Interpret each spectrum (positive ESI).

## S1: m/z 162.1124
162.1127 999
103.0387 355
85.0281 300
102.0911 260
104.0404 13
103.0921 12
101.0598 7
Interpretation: Ion formula C7H16NO3+; adduct and structure open. Estimated probability 1.00. Observed at 18 s.
Peaks: 162.1127 C7H16NO3+ (precursor); 103.0387 C4H7O3+ (C3H9N lost); 102.0911 C5H12NO+ (C2H4O2 lost); 85.0281 C4H5O2+ (C3H11NO lost)

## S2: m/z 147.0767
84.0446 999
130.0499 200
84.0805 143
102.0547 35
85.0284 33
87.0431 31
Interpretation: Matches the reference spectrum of Glutamine. Formula C5H10N2O3, ion [M+H]+, structure N=C(O)CCC(N)C(=O)O. Isomers are not excluded. Observed at 22 s.
Peaks: 130.0499 C5H8NO3+ (NH3 lost); 102.0547 C4H8NO2+ (CH3NO lost); 85.0284 C4H5O2+ (CH6N2O lost); 84.0446 C4H6NO+ (CH5NO2 lost)

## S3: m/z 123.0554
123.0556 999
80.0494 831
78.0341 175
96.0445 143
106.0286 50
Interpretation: Ion formula C6H7N2O+; adduct and structure open. Likely class: Pyridines and derivatives. Estimated probability 1.00. Observed at 24 s.
Peaks: 123.0556 C6H7N2O+ (precursor); 106.0286 C6H4NO+ (NH3 lost); 96.0445 C5H6NO+ (HCN lost); 80.0494 C5H6N+ (HNCO lost); 78.0341 C5H4N+ (CH3NO lost)

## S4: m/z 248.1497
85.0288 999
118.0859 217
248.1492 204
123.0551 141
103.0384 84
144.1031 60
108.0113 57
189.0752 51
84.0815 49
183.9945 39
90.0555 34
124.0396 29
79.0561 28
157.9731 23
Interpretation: Lipid: CAR 4:0;O (C11H21NO5, [M+H]+). Observed at 24 s.
Peaks: 248.1492 C11H22NO5+ (precursor); 189.0752 C8H13O5+ (C3H9N lost); 144.1031 C7H14NO2+ (C4H8O3 lost); 118.0859 C5H12NO2+ (C6H10O3 lost); 103.0384 C4H7O3+ (C7H15NO2 lost); 85.0288 C4H5O2+ (C7H17NO3 lost); 84.0815 C5H10N+ (C6H12O5 lost)

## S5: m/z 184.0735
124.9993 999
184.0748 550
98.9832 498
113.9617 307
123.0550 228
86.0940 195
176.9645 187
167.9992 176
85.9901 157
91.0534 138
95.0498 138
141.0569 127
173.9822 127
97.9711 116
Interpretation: Ion formula C5H15NO4P+; adduct and structure open. Likely class: Organic phosphoric acids and derivatives. May be an in-source fragment. Estimated probability 0.96. Observed at 26 s.
Peaks: 184.0748 C5H15NO4P+ (precursor); 124.9993 C2H6O4P+ (C3H9N lost); 98.9832 H4O4P+ (C5H11N lost)

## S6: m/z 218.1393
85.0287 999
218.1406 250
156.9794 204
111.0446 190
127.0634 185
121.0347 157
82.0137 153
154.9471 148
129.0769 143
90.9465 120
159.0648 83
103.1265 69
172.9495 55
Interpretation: Ion formula C10H20NO4+; adduct and structure open. Estimated probability 0.93. Observed at 28 s.
Peaks: 218.1406 C10H20NO4+ (precursor); 159.0648 C7H11O4+ (C3H9N lost); 111.0446 C6H7O2+ (C4H13NO2 lost); 85.0287 C4H5O2+ (C6H15NO2 lost)

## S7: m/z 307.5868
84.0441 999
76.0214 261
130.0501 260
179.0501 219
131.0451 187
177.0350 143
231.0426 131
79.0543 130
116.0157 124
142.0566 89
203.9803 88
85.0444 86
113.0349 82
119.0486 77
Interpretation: Not annotated. Observed at 35 s.

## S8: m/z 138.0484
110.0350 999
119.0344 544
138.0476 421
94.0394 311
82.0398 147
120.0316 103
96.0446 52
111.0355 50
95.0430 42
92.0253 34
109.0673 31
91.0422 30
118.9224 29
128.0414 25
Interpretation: No confident match or formula. Observed at 38 s.

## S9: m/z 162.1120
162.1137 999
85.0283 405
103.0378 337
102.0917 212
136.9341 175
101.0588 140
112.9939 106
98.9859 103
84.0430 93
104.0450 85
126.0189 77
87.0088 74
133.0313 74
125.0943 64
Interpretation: Ion formula C7H16NO3+; adduct and structure open. Estimated probability 0.97. Observed at 41 s.
Peaks: 162.1137 C7H16NO3+ (precursor); 103.0378 C4H7O3+ (C3H9N lost); 102.0917 C5H12NO+ (C2H4O2 lost); 101.0588 C5H9O2+ (C2H7NO lost); 87.0088 C3H3O3+ (C4H13N lost); 85.0283 C4H5O2+ (C3H11NO lost); 84.0430 C4H6NO+ (C3H10O2 lost)

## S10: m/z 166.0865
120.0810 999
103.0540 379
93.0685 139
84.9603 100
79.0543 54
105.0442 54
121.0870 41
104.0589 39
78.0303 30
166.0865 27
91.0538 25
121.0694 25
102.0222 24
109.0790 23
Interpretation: Putatively Phenylalanine (C9H11NO2, [M+H]+): c1ccccc1CC(N)C(=O)O. Observed at 44 s.
Peaks: 166.0865 C9H12NO2+ (precursor); 120.0810 C8H10N+ phenylalanine immonium; 103.0540 C8H7+ (CH5NO2 lost); 93.0685 C7H9+ (piece *Cc1ccccc1); 91.0538 C7H7+ benzyl/tropylium; 79.0543 C6H7+ (piece *c1ccccc1)

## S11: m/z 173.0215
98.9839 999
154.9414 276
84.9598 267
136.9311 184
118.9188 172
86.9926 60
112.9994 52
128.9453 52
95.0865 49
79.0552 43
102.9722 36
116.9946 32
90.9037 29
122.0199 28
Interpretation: Ion C3H10O6P+, likely [M+H]+ of C3H9O6P; structure open. Estimated probability 0.92. Observed at 48 s.
Possible structures for C3H9O6P [M+H]+ (probability): 0.22 Glycerol 3-phosphate, O=P(O)(O)OCC(O)CO; 0.11 Glycerol 2-phosphate, O=P(O)(O)OC(CO)CO; 0.06 1,1-dihydroxypropan-2-yl dihydrogen phosphate, CC(OP(=O)(O)O)C(O)O; 0.61 other
Peaks: 112.9994 CH6O4P+ (C2H4O2 lost); 98.9839 H4O4P+ (C3H6O2 lost)

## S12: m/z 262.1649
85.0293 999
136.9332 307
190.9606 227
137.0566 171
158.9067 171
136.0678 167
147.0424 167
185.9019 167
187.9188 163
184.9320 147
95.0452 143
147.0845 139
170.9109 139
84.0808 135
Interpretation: Level 3: CAR 5:0;O | C12H23NO5 | [M+H]+. Observed at 50 s.
Peaks: 85.0293 C4H5O2+ (C8H19NO3 lost); 84.0808 C5H10N+ (C7H14O5 lost)

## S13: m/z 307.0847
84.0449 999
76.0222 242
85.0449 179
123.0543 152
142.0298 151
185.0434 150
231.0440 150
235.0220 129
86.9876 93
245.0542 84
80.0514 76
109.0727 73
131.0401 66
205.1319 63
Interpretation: Unknown. Observed at 56 s.

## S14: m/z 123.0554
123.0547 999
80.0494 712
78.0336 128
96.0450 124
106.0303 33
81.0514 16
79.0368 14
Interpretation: Ion formula C6H7N2O+; adduct and structure open. Estimated probability 1.00. Observed at 56 s.
Peaks: 123.0547 C6H7N2O+ (precursor); 106.0303 C6H4NO+ (NH3 lost); 96.0450 C5H6NO+ (HCN lost); 80.0494 C5H6N+ (HNCO lost); 78.0336 C5H4N+ (CH3NO lost)

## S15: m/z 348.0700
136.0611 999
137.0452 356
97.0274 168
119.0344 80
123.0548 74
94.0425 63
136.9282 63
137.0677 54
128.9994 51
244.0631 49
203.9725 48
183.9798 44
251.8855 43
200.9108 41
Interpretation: C10H14N5O7P, [M+H]+: adenosine 5'-monophosphate or an isomer (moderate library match). Nc1ncnc2c1ncn2C1OC(COP(=O)(O)O)C(O)C1O. Observed at 58 s.
Peaks: 97.0274 C5H5O2+

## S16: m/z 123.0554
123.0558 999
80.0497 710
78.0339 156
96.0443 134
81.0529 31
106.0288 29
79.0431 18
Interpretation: C6H6N2O, seen as [M+H]+; assigned to Nicotinamide, NC(=O)c1cccnc1. Likely class: Pyridines and derivatives. Estimated probability 0.91. Observed at 84 s.
Possible structures for C6H6N2O [M+H]+ (probability): 0.91 Nicotinamide, NC(=O)c1cccnc1; 0.09 other
Peaks: 123.0558 C6H7N2O+ (precursor); 106.0288 C6H4NO+ (NH3 lost); 96.0443 C5H6NO+ (HCN lost); 80.0497 C5H6N+ (HNCO lost); 78.0339 C5H4N+ (CH3NO lost)

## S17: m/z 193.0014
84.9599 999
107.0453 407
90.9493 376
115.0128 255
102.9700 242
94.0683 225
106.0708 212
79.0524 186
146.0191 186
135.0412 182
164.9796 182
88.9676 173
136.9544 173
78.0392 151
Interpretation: No annotation. Observed at 102 s.

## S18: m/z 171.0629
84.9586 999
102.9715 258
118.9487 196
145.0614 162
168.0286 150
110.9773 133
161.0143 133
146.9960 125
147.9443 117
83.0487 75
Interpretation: No annotation. Observed at 111 s.

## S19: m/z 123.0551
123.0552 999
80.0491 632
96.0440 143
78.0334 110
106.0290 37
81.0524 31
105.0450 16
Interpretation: C6H6N2O, seen as [M+H]+; assigned to Nicotinamide, NC(=O)c1cccnc1. Estimated probability 0.91. Observed at 114 s.
Possible structures for C6H6N2O [M+H]+ (probability): 0.91 Nicotinamide, NC(=O)c1cccnc1; 0.09 other
Peaks: 123.0552 C6H7N2O+ (precursor); 106.0290 C6H4NO+ (NH3 lost); 96.0440 C5H6NO+ (HCN lost); 80.0491 C5H6N+ (HNCO lost); 78.0334 C5H4N+ (CH3NO lost)

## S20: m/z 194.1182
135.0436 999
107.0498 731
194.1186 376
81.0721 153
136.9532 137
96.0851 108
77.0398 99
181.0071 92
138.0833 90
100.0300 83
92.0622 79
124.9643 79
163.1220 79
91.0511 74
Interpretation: Ion formula C11H16NO2+; adduct and structure open. Estimated probability 0.99. Observed at 137 s.
Peaks: 194.1186 C11H16NO2+ (precursor); 135.0436 C8H7O2+ (C3H9N lost); 107.0498 C7H7O+ (C4H9NO lost); 77.0398 C6H5+ (C5H11NO2 lost)

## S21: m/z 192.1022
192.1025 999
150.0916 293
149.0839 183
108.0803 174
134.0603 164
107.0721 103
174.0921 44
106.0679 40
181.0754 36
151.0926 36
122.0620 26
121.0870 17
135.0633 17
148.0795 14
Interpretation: Ion formula C11H14NO2+; adduct and structure open. Estimated probability 1.00. Observed at 147 s.
Peaks: 192.1025 C11H14NO2+ (precursor); 174.0921 C11H12NO+ (H2O lost); 150.0916 C9H12NO+ (C2H2O lost); 134.0603 C8H8NO+ (C3H6O lost); 108.0803 C7H10N+ (C4H4O2 lost)

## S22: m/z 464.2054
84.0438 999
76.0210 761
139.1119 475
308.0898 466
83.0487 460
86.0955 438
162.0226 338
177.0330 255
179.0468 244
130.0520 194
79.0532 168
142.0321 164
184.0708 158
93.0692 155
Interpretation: Ion C19H34N3O8S+, likely [M+H]+ of C19H33N3O8S; structure open. Estimated probability 0.95. Observed at 148 s.
Possible structures for C19H33N3O8S [M+H]+ (probability): 0.30 GSHNA, CCCCCC1OC(O)CC1SCC(NC(=O)CCC(N)C(=O)O)C(=O)NCC(=O)O; 0.21 4-hydroxynonenal glutathione, CCCCCC(O)C(CC=O)SCC(NC(=O)CCC(N)C(=O)O)C(=O)NCC(=O)O; 0.49 other
Peaks: 308.0898 C10H18N3O6S+ (C9H16O2 lost); 184.0708 C7H10N3O3+; 162.0226 C5H8NO3S+; 142.0321 C6H8NOS+; 139.1119 C9H15O+; 93.0692 C7H9+; 86.0955 C5H12N+; 84.0438 C4H6NO+; 83.0487 C5H7O+; 79.0532 C6H7+; 76.0210 C2H6NS+

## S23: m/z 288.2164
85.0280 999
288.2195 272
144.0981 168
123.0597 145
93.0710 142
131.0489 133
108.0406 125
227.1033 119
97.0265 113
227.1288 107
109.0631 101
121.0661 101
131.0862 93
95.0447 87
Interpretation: Ion formula C15H30NO4+; adduct and structure open. Estimated probability 0.94. Observed at 159 s.
Peaks: 288.2195 C15H30NO4+ (precursor); 131.0862 C10H11+ (C5H19NO4 lost); 131.0489 C9H7O+ (C6H23NO3 lost); 121.0661 C8H9O+ (C7H21NO3 lost); 109.0631 C7H9O+ (C8H21NO3 lost); 93.0710 C7H9+ (C8H21NO4 lost); 85.0280 C4H5O2+

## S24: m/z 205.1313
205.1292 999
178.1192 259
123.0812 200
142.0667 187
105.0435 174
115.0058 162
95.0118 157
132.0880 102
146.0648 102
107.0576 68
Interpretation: Not annotated. Observed at 161 s.

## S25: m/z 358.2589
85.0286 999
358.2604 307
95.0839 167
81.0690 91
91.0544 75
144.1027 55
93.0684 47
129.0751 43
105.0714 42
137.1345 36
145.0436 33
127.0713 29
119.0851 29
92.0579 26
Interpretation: acylcarnitine; CAR 12:1;O; C19H35NO5; [M+H]+. Observed at 163 s.
Peaks: 358.2604 C19H36NO5+ (precursor); 144.1027 C7H14NO2+; 105.0714 C8H9+; 95.0839 C7H11+; 93.0684 C7H9+; 91.0544 C7H7+; 85.0286 C4H5O2+; 81.0690 C6H9+

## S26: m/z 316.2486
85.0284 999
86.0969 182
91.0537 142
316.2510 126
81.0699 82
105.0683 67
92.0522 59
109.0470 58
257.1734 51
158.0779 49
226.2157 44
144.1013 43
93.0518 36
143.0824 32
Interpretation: CAR 10:0, C17H33NO4, [M+H]+; acylcarnitine by its class-specific fragments. Observed at 169 s.
Peaks: 316.2510 C17H34NO4+ (precursor); 257.1734 C14H25O4+ (C3H9N lost); 226.2157 C14H28NO+ (C3H6O3 lost); 144.1013 C7H14NO2+ (C10H20O2 lost); 105.0683 C8H9+; 91.0537 C7H7+; 86.0969 C5H12N+; 85.0284 C4H5O2+; 81.0699 C6H9+

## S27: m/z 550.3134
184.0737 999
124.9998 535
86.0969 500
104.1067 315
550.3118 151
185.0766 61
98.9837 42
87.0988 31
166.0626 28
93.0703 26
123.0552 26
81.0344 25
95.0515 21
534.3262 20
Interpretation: Ion formula C26H49NO9P+; adduct and structure open. Estimated probability 0.93. Observed at 172 s.
Peaks: 550.3118 C26H49NO9P+ (precursor); 184.0737 C5H15NO4P+; 124.9998 C2H6O4P+; 104.1067 C5H14NO+; 98.9837 H4O4P+; 86.0969 C5H12N+

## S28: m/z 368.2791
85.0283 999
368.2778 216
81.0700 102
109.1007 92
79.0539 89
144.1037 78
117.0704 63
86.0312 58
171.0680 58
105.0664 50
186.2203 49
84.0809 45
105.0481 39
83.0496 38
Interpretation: Ion formula C21H38NO4+; adduct and structure open. Likely class: Fatty Acyls. Estimated probability 1.00. Observed at 174 s.
Peaks: 368.2778 C21H38NO4+ (precursor); 186.2203 C12H28N+ (C9H10O4 lost); 117.0704 C9H9+; 109.1007 C8H13+; 85.0283 C4H5O2+; 84.0809 C5H10N+; 81.0700 C6H9+; 79.0539 C6H7+

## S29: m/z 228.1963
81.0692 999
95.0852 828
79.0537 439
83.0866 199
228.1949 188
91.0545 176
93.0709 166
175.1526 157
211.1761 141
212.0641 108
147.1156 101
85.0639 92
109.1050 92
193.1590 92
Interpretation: Ion formula C13H26NO2+; adduct and structure open. Estimated probability 0.98. Observed at 176 s.
Peaks: 228.1949 C13H26NO2+ (precursor); 193.1590 C13H21O+ (H2O + NH3 lost); 147.1156 C11H15+ (C2H11NO2 lost); 95.0852 C7H11+ (C6H15NO2 lost); 93.0709 C7H9+ (C6H17NO2 lost); 91.0545 C7H7+ (C6H19NO2 lost); 85.0639 C5H9O+ (C8H17NO lost); 83.0866 C6H11+ (C7H15NO2 lost); 81.0692 C6H9+ (C7H17NO2 lost); 79.0537 C6H7+ (C7H19NO2 lost)

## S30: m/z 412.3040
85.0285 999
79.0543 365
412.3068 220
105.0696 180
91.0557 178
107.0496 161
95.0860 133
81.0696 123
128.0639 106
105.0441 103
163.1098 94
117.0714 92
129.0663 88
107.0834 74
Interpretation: Lipid: CAR 16:2;O (C23H41NO5, [M+H]+). Only the carbons, unsaturation and extra oxygens of the chain are known. Observed at 181 s.
Peaks: 412.3068 C23H42NO5+ (precursor); 117.0714 C9H9+; 107.0496 C7H7O+; 105.0696 C8H9+; 95.0860 C7H11+; 91.0557 C7H7+; 85.0285 C4H5O2+; 81.0696 C6H9+; 79.0543 C6H7+

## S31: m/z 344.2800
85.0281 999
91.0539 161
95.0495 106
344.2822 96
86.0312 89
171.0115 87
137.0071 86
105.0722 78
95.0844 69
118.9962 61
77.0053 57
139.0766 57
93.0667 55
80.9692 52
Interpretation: Ion formula C19H38NO4+; adduct and structure open. Estimated probability 0.98. Observed at 182 s.
Peaks: 344.2822 C19H38NO4+ (precursor); 139.0766 C8H11O2+; 95.0844 C7H11+; 95.0495 C6H7O+; 91.0539 C7H7+; 85.0281 C4H5O2+

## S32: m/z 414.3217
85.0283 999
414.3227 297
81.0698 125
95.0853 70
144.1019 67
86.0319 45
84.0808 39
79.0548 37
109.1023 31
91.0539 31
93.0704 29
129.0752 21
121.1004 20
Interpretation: [M+H]+ of CAR 16:1;O, C23H43NO5 (rule-based lipid annotation). Observed at 183 s.
Peaks: 414.3227 C23H44NO5+ (precursor); 144.1019 C7H14NO2+; 95.0853 C7H11+; 85.0283 C4H5O2+; 81.0698 C6H9+

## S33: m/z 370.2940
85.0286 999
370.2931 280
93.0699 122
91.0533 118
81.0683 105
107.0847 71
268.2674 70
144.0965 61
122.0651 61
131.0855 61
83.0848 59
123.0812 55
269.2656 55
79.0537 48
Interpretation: Ion formula C21H40NO4+; adduct and structure open. Likely class: Fatty Acyls. Estimated probability 0.96. Observed at 188 s.
Peaks: 370.2931 C21H40NO4+ (precursor); 131.0855 C10H11+; 123.0812 C8H11O+; 107.0847 C8H11+; 93.0699 C7H9+; 91.0533 C7H7+; 85.0286 C4H5O2+; 83.0848 C6H11+; 81.0683 C6H9+; 79.0537 C6H7+

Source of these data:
Source: Mus musculus
Mass spectrometer: maXis
Preparation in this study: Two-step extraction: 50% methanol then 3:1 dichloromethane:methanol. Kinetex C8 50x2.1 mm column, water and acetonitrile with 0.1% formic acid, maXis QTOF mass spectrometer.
Material: heart tissue
Health: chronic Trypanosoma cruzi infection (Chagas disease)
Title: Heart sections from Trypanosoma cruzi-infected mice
